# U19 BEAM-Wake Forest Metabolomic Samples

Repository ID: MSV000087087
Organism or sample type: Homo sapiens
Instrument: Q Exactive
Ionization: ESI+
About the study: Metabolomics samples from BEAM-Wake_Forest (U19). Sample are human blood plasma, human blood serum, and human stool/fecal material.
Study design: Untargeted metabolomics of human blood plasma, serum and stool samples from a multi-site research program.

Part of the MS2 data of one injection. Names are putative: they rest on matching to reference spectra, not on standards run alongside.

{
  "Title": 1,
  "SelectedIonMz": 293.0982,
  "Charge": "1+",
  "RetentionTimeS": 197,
  "ions": [[60.0449,240,"C2H6NO+"],[74.0604,400,"C3H8NO+"],[86.0602,614,"C4H8NO+"],[88.0395,488,"C3H6NO2+"],[90.9767,378],[102.0551,337,"C4H8NO2+"],[114.0552,725,"C5H8NO2+"],[132.0659,7016,"C5H10NO3+"],[133.0692,489],[160.0605,9999,"C6H10NO4+ (piece *CCN(CC(=O)O)CC(=O)O)"],[161.0639,954],[247.0928,273,"C9H15N2O6+ (CH2O2 lost)"],[293.0983,1128,"C10H17N2O8+ precursor"]]
}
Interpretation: [M+H]+ of EDTA (C10H16N2O8); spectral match. O=C(O)CN(CCN(CC(=O)O)CC(=O)O)CC(=O)O

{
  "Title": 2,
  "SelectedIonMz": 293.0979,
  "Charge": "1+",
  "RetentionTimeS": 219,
  "ions": [[74.0603,240,"C3H8NO+"],[86.0602,574,"C4H8NO+"],[88.0395,382,"C3H6NO2+"],[90.9767,649],[91.8884,249],[102.0550,322,"C4H8NO2+"],[114.0553,745,"C5H8NO2+"],[132.0659,6166,"C5H10NO3+"],[133.0693,359],[157.0498,419],[158.9643,236],[160.0605,9999,"C6H10NO4+ (piece *CCN(CC(=O)O)CC(=O)O)"],[161.0642,923],[161.0698,204],[183.0508,278],[193.0863,631],[221.0808,1173],[247.0930,315,"C9H15N2O6+ (CH2O2 lost)"],[253.1072,452],[293.0983,1102,"C10H17N2O8+ precursor"]]
}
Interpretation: [M+H]+, C10H16N2O8, O=C(O)CN(CCN(CC(=O)O)CC(=O)O)CC(=O)O, EDTA [level 2]

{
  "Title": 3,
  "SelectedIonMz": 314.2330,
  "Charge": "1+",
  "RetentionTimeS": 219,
  "ions": [[57.9965,638],[60.0813,948,"C3H10N+"],[69.0702,924,"C5H9+"],[81.0702,1618,"C6H9+"],[82.8822,646],[85.0285,9999,"C4H5O2+"],[86.0320,1943],[91.8876,846],[107.0857,921,"C8H11+"],[108.0423,843],[124.0284,738],[153.1278,1349,"C10H17O+"],[201.0916,732],[227.1189,1615],[229.0862,746],[229.1027,685],[232.1438,768],[232.9866,928],[241.2280,806],[243.1133,1977],[250.0083,863],[255.1129,5854],[255.1591,1142,"C14H23O4+ (C3H9N lost)"],[269.1286,2256],[276.9228,745],[287.1387,1390],[297.1228,1487],[314.2327,2390,"C17H32NO4+ precursor"]]
}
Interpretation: CAR 10:1, C17H31NO4, [M+H]+; acylcarnitine by its class-specific fragments. The chain is known only by its carbons and double bonds.

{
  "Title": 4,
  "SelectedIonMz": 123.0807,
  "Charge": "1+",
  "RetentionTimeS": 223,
  "ions": [[56.9653,2917],[61.0077,440],[70.0129,3935],[79.0181,9999,"C5H3O+ (C3H8 lost)"],[81.0701,259],[82.0139,203],[88.0232,2588],[95.0492,354],[96.0444,416],[97.0286,220],[100.0244,478],[123.0807,2573,"C8H11O+ precursor"]]
}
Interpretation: Ion C8H11O+, likely [M+H]+ of C8H10O; structure open. (p = 0.98)

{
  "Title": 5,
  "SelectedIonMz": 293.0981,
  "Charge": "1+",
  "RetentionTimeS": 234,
  "ions": [[74.0604,215],[86.0601,637,"C4H8NO+"],[88.0393,716,"C3H6NO2+"],[90.9767,1378],[91.8912,227],[102.0553,318],[109.1013,233],[114.0153,212],[114.0552,693,"C5H8NO2+"],[121.0287,501,"C7H5O2+"],[123.0807,394],[132.0659,7128,"C5H10NO3+"],[133.0691,422],[136.8732,210],[160.0605,9999,"C6H10NO4+"],[161.0638,782],[182.9953,428],[193.0501,1482],[194.0535,231],[253.0365,279],[293.0978,1468,"C10H17N2O8+ precursor"]]
}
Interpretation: Ion C10H17N2O8+, likely [M+H]+ of C10H16N2O8; structure open. (p = 0.72)

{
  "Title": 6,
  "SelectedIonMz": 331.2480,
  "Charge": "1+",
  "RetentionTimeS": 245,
  "ions": [[57.0704,776,"C4H9+"],[67.0546,1369,"C5H7+"],[69.0702,1686,"C5H9+"],[71.0859,1434,"C5H11+"],[81.0701,2107,"C6H9+"],[85.1012,2612,"C6H13+"],[93.0701,2408,"C7H9+"],[95.0856,3994,"C7H11+"],[97.0649,1549,"C6H9O+"],[97.1012,1269,"C7H13+"],[99.0805,971,"C6H11O+"],[107.0858,1050,"C8H11+"],[109.1016,1062,"C8H13+"],[111.1170,739,"C8H15+"],[113.0961,2329,"C7H13O+"],[121.1014,2286,"C9H13+"],[139.1121,2531,"C9H15O+"],[147.1172,1710,"C11H15+"],[149.1327,794,"C11H17+"],[163.1120,868,"C11H15O+"],[165.1274,1621,"C11H17O+"],[183.1382,927,"C11H19O2+"],[185.1177,1755,"C10H17O3+"],[203.1281,1539,"C10H19O4+"],[277.2162,3388,"C18H29O2+ (3 H2O lost)"],[278.2203,796],[295.2268,9999,"C18H31O3+ (2 H2O lost)"],[296.2303,1250]]
}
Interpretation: Ion C18H35O5+, likely [M+H]+ of C18H34O5; structure open. (p = 0.95)

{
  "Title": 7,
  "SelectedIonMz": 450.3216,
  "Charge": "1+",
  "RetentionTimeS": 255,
  "ions": [[73.9074,584],[76.0396,9999,"C2H6NO2+"],[81.0701,991,"C6H9+"],[85.0649,2190,"C5H9O+"],[91.8890,659],[93.0699,680,"C7H9+"],[119.0860,604,"C9H11+"],[123.1171,941,"C9H15+"],[133.1015,970,"C10H13+"],[135.1172,1395,"C10H15+"],[149.1330,876,"C11H17+"],[159.1169,1235,"C12H15+"],[161.1326,1050,"C12H17+"],[175.1485,1217,"C13H19+"],[189.1640,644,"C14H21+"],[203.1432,812,"C14H19O+"],[305.8755,647],[315.2018,826],[321.2564,1131],[339.2687,3108,"C24H35O+"],[342.8604,633],[414.2996,726,"C26H40NO3+ (2 H2O lost)"],[432.3102,2339,"C26H42NO4+ (H2O lost)"]]
}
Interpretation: The ion is C26H44NO5+. (p = 1.00)

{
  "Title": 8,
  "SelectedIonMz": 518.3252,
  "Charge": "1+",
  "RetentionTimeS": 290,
  "ions": [[60.0811,473,"C3H10N+"],[65.0289,344],[67.0545,385],[86.0965,2378,"C5H12N+"],[93.0698,365],[104.1071,8749,"C5H14NO+"],[121.1013,514,"C9H13+"],[125.0002,994,"C2H6O4P+"],[133.1019,484,"C10H13+"],[134.8650,390],[154.0039,399],[181.2122,365],[184.0738,9999,"C5H15NO4P+"],[185.0770,621],[191.9568,368],[216.7763,340],[293.1030,424],[414.6996,408],[461.0520,440]]
}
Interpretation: Level 3: LPC 18:3 | C26H48NO7P | [M+H]+.

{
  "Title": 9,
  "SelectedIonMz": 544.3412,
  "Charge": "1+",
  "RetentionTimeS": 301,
  "ions": [[60.0812,269],[86.0965,1258,"C5H12N+"],[104.1071,1360,"C5H14NO+"],[124.9379,385],[125.0002,553,"C2H6O4P+"],[167.9798,855],[184.0738,9999,"C5H15NO4P+"],[185.0775,555],[238.2066,205],[394.1479,244],[411.2944,222],[485.2045,651]]
}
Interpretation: Level 3: LPC 20:4 | C28H50NO7P | [M+H]+.

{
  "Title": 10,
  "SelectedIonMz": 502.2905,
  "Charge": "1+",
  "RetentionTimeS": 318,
  "ions": [[51.0273,424],[69.0703,846],[71.9017,540],[81.0701,569,"C6H9+"],[87.9305,475],[90.9767,1304],[95.0855,1036,"C7H11+"],[97.1013,792,"C7H13+"],[120.9663,2844],[121.0286,565],[121.1014,551,"C9H13+"],[121.8890,558],[145.9980,1454,"C2H6NNaO3P+"],[159.0039,516],[164.0085,822,"C2H8NNaO4P+"],[176.9933,498,"C3H7NaO5P+"],[195.0037,1827,"C3H9NaO6P+"],[301.7435,503],[339.2898,4069,"C21H39O3+"],[340.2928,923],[361.2690,967],[441.2381,3300,"C21H39NaO6P+ (C2H7NO lost)"],[442.2421,696],[459.2484,9999,"C21H41NaO7P+ (C2H5N lost)"],[459.2781,893],[460.2517,2959],[461.2590,648],[502.2891,2326,"C23H46NNaO7P+ precursor"]]
}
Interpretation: LPE 18:1, C23H46NO7P, [M+Na]+ (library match).

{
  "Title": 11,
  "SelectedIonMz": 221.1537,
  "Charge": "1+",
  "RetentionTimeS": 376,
  "ions": [[55.0548,826,"C4H7+"],[67.0546,549,"C5H7+"],[79.0544,1511,"C6H7+"],[81.0701,1620,"C6H9+"],[91.0542,3952,"C7H7+"],[91.8882,1428],[92.0575,596],[93.0701,546,"C7H9+"],[95.0856,1548,"C7H11+"],[105.0700,9999,"C8H9+"],[106.0732,594],[107.0857,595,"C8H11+"],[109.0650,1918,"C7H9O+"],[119.0858,5161,"C9H11+"],[123.0809,644,"C8H11O+ (C6H10O lost)"],[133.0654,948,"C9H9O+ (C5H12O lost)"],[133.1016,1194,"C10H13+ (C4H8O2 lost)"],[139.9637,682],[140.9623,951],[147.0808,1087,"C10H11O+ (C4H10O lost)"],[147.1170,570,"C11H15+ (C3H6O2 lost)"],[151.0756,2802,"C9H11O2+ (C5H10 lost)"],[153.9804,553],[159.1167,700,"C12H15+ (C2H6O2 lost)"],[161.1325,8476,"C12H17+ (C2H4O2 lost)"],[163.1480,731,"C12H19+ (C2H2O2 lost)"],[175.1484,942,"C13H19+ (CH2O2 lost)"],[221.1537,1376,"C14H21O2+ precursor"]]
}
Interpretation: The ion is C14H21O2+. (p = 0.99)

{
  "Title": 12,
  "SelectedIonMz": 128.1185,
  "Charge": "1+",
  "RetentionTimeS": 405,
  "ions": [[56.0501,260],[58.0657,441,"C3H8N+ (C3H6N2 lost)"],[59.0609,1701,"C2H7N2+ (C4H7N lost)"],[60.0449,966],[68.0500,342],[70.0655,4099,"C4H8N+ (C2H6N2 lost)"],[72.0812,207],[77.0015,311],[82.0653,961,"C5H8N+ (CH6N2 lost)"],[83.0606,850,"C4H7N2+ (C2H7N lost)"],[84.0445,620],[84.0809,1295,"C5H10N+ (CH4N2 lost)"],[85.0399,221],[85.0762,2798,"C4H9N2+ (C2H5N lost)"],[86.0065,1545],[86.0601,649],[87.0917,511,"C4H11N2+ (C2H3N lost)"],[100.0758,622],[100.0872,203],[110.0602,222],[111.0555,205],[111.0919,9999,"C6H11N2+ (NH3 lost)"],[111.9685,574],[112.0952,640],[112.9667,603],[128.1185,1249,"C6H14N3+ precursor"]]
}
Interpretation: The ion is C6H14N3+. (p = 1.00).
Chance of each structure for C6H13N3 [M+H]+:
2-(2-methyl-4,5-dihydroimidazol-1-yl)ethanamine, CC1=NCCN1CCN 10%
something else 90%

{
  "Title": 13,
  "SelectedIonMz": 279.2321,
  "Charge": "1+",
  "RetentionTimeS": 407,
  "ions": [[55.0548,862,"C4H7+"],[57.0704,835,"C4H9+"],[67.0546,6259,"C5H7+"],[69.0702,1903,"C5H9+"],[81.0701,9999,"C6H9+"],[83.0856,1986,"C6H11+"],[90.9767,1478],[91.8892,1117],[93.0699,977,"C7H9+"],[95.0856,9403,"C7H11+"],[97.0650,1094,"C6H9O+"],[97.1014,2455,"C7H13+"],[107.0856,1791,"C8H11+"],[109.1014,4074,"C8H13+"],[121.1015,1165,"C9H13+"],[123.0805,814,"C8H11O+"],[123.1171,2218,"C9H15+"],[131.0861,1150,"C10H11+"],[133.1015,729,"C10H13+"],[135.1169,833,"C10H15+"],[137.1329,1681,"C10H17+"],[147.1171,854,"C11H15+"],[149.0235,2558],[149.1329,769,"C11H17+"],[151.1120,934,"C10H15O+"],[179.1435,731,"C12H19O+"],[204.0443,1127],[279.2318,2062,"C18H31O2+ precursor"]]
}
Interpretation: The ion is C18H31O2+. (p = 1.00)

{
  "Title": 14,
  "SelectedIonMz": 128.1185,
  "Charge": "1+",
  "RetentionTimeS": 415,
  "ions": [[58.0656,235],[59.0608,1877,"C2H7N2+ (C4H7N lost)"],[60.0449,526],[68.0498,233],[70.0654,5195,"C4H8N+ (C2H6N2 lost)"],[71.0688,333],[72.0810,275],[82.0653,492,"C5H8N+ (CH6N2 lost)"],[83.0605,715,"C4H7N2+ (C2H7N lost)"],[84.0445,305],[84.0809,754,"C5H10N+ (CH4N2 lost)"],[85.0761,3257,"C4H9N2+ (C2H5N lost)"],[86.0065,362],[86.0601,435],[86.0795,224],[87.0918,324],[100.0758,314],[111.0919,9999,"C6H11N2+ (NH3 lost)"],[112.0951,700],[128.1185,1512,"C6H14N3+ precursor"]]
}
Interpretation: The ion is C6H14N3+. (p = 1.00).
Chance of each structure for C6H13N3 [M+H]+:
2-(2-methyl-4,5-dihydroimidazol-1-yl)ethanamine, CC1=NCCN1CCN 10%
something else 90%

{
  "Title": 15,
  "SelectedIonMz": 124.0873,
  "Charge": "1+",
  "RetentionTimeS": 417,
  "ions": [[54.0343,97,"C3H4N+ (C3H6N2 lost)"],[56.0500,89,"C3H6N+ (C3H4N2 lost)"],[59.0608,64,"C2H7N2+ (C4H3N lost)"],[68.0498,94,"C4H6N+ (C2H4N2 lost)"],[81.0449,457,"C4H5N2+ (C2H5N lost)"],[81.0701,99],[82.0527,1034],[83.0605,1422,"C4H7N2+ (C2H3N lost)"],[84.0445,451],[95.0605,73,"C5H7N2+ (CH3N lost)"],[96.0682,89],[97.0761,76,"C5H9N2+ (HCN lost)"],[107.0605,222,"C6H7N2+ (NH3 lost)"],[124.0872,9999,"C6H10N3+ precursor"]]
}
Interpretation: The ion is C6H10N3+. (p = 1.00)

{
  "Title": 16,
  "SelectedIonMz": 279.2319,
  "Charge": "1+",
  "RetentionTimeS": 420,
  "ions": [[55.0548,886,"C4H7+"],[57.0704,1297,"C4H9+"],[67.0546,7450,"C5H7+"],[69.0703,2284,"C5H9+"],[71.0859,1187,"C5H11+"],[81.0701,9638,"C6H9+"],[83.0856,2029,"C6H11+"],[95.0856,9999,"C7H11+"],[97.0649,992,"C6H9O+"],[97.1013,1028,"C7H13+"],[107.0857,1029,"C8H11+"],[109.1014,4465,"C8H13+"],[121.1015,987,"C9H13+"],[123.0806,687,"C8H11O+"],[123.1170,2154,"C9H15+"],[133.1016,737,"C10H13+"],[135.1171,805,"C10H15+"],[137.1329,1177,"C10H17+"],[147.1172,1171,"C11H15+"],[149.0239,590],[149.0965,673,"C10H13O+"],[149.1330,848,"C11H17+"],[161.1324,747,"C12H17+"],[163.1484,582,"C12H19+"],[173.1332,1118],[204.0440,873],[245.2265,1019],[279.2318,2484,"C18H31O2+ precursor"]]
}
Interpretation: The ion is C18H31O2+. (p = 1.00)

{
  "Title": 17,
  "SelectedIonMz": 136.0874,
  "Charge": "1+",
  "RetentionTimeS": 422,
  "ions": [[54.0343,627,"C3H4N+ (C4H6N2 lost)"],[55.0296,416,"C2H3N2+ (C5H7N lost)"],[55.0422,1054],[56.0500,915,"C3H6N+ (C4H4N2 lost)"],[67.0545,619,"C5H7+ (C2H3N3 lost)"],[68.0498,2189,"C4H6N+ (C3H4N2 lost)"],[69.0450,1036,"C3H5N2+ (C4H5N lost)"],[81.0449,402,"C4H5N2+ (C3H5N lost)"],[81.0700,809,"C6H9+ (CHN3 lost)"],[83.0606,546,"C4H7N2+ (C3H3N lost)"],[93.0448,1177,"C5H5N2+ (C2H5N lost)"],[94.0525,726,"C5H6N2+•"],[95.0604,6293,"C5H7N2+ (C2H3N lost)"],[95.0856,428],[96.0557,2561,"C4H6N3+ (C3H4 lost)"],[96.0637,604],[96.0682,3564],[97.0397,682],[97.0760,603,"C5H9N2+ (C2HN lost)"],[108.0559,477,"C5H6N3+ (C2H4 lost)"],[108.0685,577],[109.0763,4536,"C6H9N2+ (HCN lost)"],[110.0714,908,"C5H8N3+ (C2H2 lost)"],[111.0555,4209],[119.0606,532,"C7H7N2+ (NH3 lost)"],[120.0559,359,"C6H6N3+ (CH4 lost)"],[134.0717,1235],[136.0873,9999,"C7H10N3+ precursor"]]
}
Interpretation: The ion is C7H10N3+. (p = 0.94)

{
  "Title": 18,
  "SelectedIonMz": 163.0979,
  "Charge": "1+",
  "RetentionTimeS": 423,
  "ions": [[54.0344,3579,"C3H4N+"],[59.0609,232],[68.0498,338],[70.0654,273],[80.0372,248],[81.0449,4074,"C4H5N2+ (C4H6N2 lost)"],[82.0527,4519],[83.0605,742,"C4H7N2+ (C4H4N2 lost)"],[95.0605,1139,"C5H7N2+ (C3H4N2 lost)"],[97.0762,1394,"C5H9N2+ (C3H2N2 lost)"],[98.0712,253],[107.0603,972,"C6H7N2+ (C2H4N2 lost)"],[110.0715,240],[113.9638,280],[120.0558,511,"C6H6N3+ (C2H5N lost)"],[121.0596,313],[121.0637,814],[121.0763,515,"C7H9N2+ (CH2N2 lost)"],[122.0715,9999,"C6H8N3+ (C2H3N lost)"],[123.0668,698,"C5H7N4+ (C3H4 lost)"],[123.0793,4384,"C6H9N3+•"],[124.0833,237],[124.0872,856,"C6H10N3+ (C2HN lost)"],[136.0874,3447,"C7H10N3+ (HCN lost)"],[140.0823,1202],[146.0715,360],[148.0873,981],[163.0979,8163,"C8H11N4+ precursor"]]
}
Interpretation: The ion is C8H11N4+. (p = 1.00)

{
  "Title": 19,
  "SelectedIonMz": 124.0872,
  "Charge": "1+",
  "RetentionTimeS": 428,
  "ions": [[54.0343,117,"C3H4N+ (C3H6N2 lost)"],[56.0500,126,"C3H6N+ (C3H4N2 lost)"],[59.0608,84,"C2H7N2+ (C4H3N lost)"],[68.0498,135,"C4H6N+ (C2H4N2 lost)"],[70.0654,82,"C4H8N+ (C2H2N2 lost)"],[80.0497,61,"C5H6N+ (CH4N2 lost)"],[81.0449,614,"C4H5N2+ (C2H5N lost)"],[82.0527,934],[83.0605,1473,"C4H7N2+ (C2H3N lost)"],[84.0445,749],[84.0809,51],[85.0762,54],[95.0605,78,"C5H7N2+ (CH3N lost)"],[96.0682,106],[97.0761,131,"C5H9N2+ (HCN lost)"],[107.0605,294,"C6H7N2+ (NH3 lost)"],[109.0762,81],[124.0872,9999,"C6H10N3+ precursor"]]
}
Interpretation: The ion is C6H10N3+. (p = 1.00)

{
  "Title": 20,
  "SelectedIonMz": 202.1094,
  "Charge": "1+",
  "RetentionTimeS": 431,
  "ions": [[54.0345,381],[68.0498,376],[79.0294,853,"C4H3N2+"],[85.0286,567],[91.8878,420],[93.0449,1086,"C5H5N2+"],[110.0715,383],[120.0560,2104,"C6H6N3+ (C4H6N2 lost)"],[121.0640,458],[122.0718,657,"C6H8N3+ (C4H4N2 lost)"],[123.0804,570],[128.1437,2927],[134.0717,766,"C7H8N3+ (C3H4N2 lost)"],[136.0874,398],[148.0876,373],[149.0826,385],[150.0669,374],[161.0823,9999,"C8H9N4+ (C2H3N lost)"],[162.0782,515,"C7H8N5+ (C3H4 lost)"],[162.0851,721],[162.0911,360],[162.9073,749],[167.1072,572],[175.0984,783,"C9H11N4+ (HCN lost)"],[179.0933,1389],[185.0827,327],[187.0996,413],[202.1092,2890,"C10H12N5+ precursor"]]
}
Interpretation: The ion is C10H12N5+. (p = 0.98)

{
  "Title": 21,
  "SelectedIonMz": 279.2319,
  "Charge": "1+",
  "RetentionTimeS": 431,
  "ions": [[55.0548,762,"C4H7+"],[57.0704,823,"C4H9+"],[67.0546,8105,"C5H7+"],[69.0703,1360,"C5H9+"],[79.0544,637,"C6H7+"],[81.0701,9999,"C6H9+"],[82.0735,675],[83.0856,1226,"C6H11+"],[90.9767,913],[91.8886,723],[93.0699,1338,"C7H9+"],[95.0856,9379,"C7H11+"],[97.0649,954,"C6H9O+"],[97.1014,709,"C7H13+"],[107.0857,1317,"C8H11+"],[109.1014,3864,"C8H13+"],[121.1015,1359,"C9H13+"],[123.0805,671,"C8H11O+"],[123.1171,2734,"C9H15+"],[124.0873,700],[131.0858,898,"C10H11+"],[135.1171,1146,"C10H15+"],[137.1330,1242,"C10H17+"],[149.1327,1018,"C11H17+"],[151.1488,701,"C11H19+"],[173.1328,768],[209.1542,656,"C13H21O2+ (C5H10 lost)"],[279.2320,2749,"C18H31O2+ precursor"]]
}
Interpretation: The ion is C18H31O2+. (p = 1.00)

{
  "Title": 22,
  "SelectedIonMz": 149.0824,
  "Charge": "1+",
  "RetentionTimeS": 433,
  "ions": [[56.0500,213],[66.0342,777,"C4H4N+ (C3H5N3 lost)"],[67.0294,9999,"C3H3N2+ (C4H6N2 lost)"],[68.0328,262],[68.0498,486,"C4H6N+ (C3H3N3 lost)"],[81.0449,385],[82.0527,243],[82.0652,241],[83.0605,343],[97.0761,204],[107.0605,1911,"C6H7N2+ (CH2N2 lost)"],[108.0558,1100,"C5H6N3+ (C2H3N lost)"],[108.0639,333],[108.0683,1728,"C6H8N2+•"],[109.0636,529],[109.0762,1388,"C6H9N2+ (CN2 lost)"],[110.0714,697,"C5H8N3+ (C2HN lost)"],[110.0841,541],[111.0793,578],[121.0763,236],[122.0715,1786,"C6H8N3+ (HCN lost)"],[123.0919,300],[124.0872,261],[125.0712,214],[134.0717,239],[140.0825,360],[149.0824,3423,"C7H9N4+ precursor"]]
}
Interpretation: The ion is C7H9N4+. (p = 1.00)
